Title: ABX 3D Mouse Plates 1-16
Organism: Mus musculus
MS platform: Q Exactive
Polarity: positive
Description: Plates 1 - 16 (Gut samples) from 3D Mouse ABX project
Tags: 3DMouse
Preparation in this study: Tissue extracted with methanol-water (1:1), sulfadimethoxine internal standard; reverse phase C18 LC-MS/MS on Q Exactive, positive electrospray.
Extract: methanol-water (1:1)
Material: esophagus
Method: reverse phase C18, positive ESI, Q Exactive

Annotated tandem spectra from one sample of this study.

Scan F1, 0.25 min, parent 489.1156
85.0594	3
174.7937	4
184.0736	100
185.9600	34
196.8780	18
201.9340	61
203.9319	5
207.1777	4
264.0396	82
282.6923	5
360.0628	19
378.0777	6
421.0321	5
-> Ion formula C14H27N4O11P2+; adduct and structure open. Likely class: Pyrimidine nucleotides. Confidence 1.00.
Fragment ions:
  360.0628 = C10H20NO9P2+ (loss of C4H7N3O2)
  201.9340 = C4N2O4P2+•
  184.0736 = C5H15NO4P+

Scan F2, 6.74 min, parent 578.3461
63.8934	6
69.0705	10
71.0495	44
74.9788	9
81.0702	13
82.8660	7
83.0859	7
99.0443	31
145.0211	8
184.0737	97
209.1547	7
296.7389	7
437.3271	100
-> Ion formula C28H53NO9P+; adduct and structure open. Likely class: Glycerophospholipids. Confidence 0.96.
Fragment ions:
  437.3271 = C26H45O5+ (loss of C2H8NO4P)
  209.1547 = C13H21O2+
  184.0737 = C5H15NO4P+
  99.0443 = C5H7O2+
  83.0859 = C6H11+
  81.0702 = C6H9+
  71.0495 = C4H7O+
  69.0705 = C5H9+

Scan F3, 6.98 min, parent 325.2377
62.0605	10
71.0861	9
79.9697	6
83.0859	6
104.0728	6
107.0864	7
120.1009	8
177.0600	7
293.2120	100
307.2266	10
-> Likely formula C19H32O4 ([M+H]+, ion C19H33O4+). Confidence 0.73.
Fragment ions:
  307.2266 = C19H31O3+ (loss of H2O)
  293.2120 = C18H29O3+ (loss of CH4O)
  107.0864 = C8H11+
  83.0859 = C6H11+
  71.0861 = C5H11+

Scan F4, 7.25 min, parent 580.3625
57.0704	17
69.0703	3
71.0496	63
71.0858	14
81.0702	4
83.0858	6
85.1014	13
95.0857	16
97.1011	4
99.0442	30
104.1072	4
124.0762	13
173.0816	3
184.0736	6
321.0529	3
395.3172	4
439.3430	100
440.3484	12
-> Ion formula C28H55NO9P+; adduct and structure open. Likely class: Glycerophospholipids. Confidence 1.00.
Fragment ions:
  439.3430 = C26H47O5+ (loss of C2H8NO4P)
  395.3172 = C24H43O4+ (loss of C4H12NO5P)
  184.0736 = C5H15NO4P+
  124.0762 = C7H10NO+
  99.0442 = C5H7O2+
  95.0857 = C7H11+
  85.1014 = C6H13+
  83.0858 = C6H11+
  71.0858 = C5H11+
  71.0496 = C4H7O+
  57.0704 = C4H9+
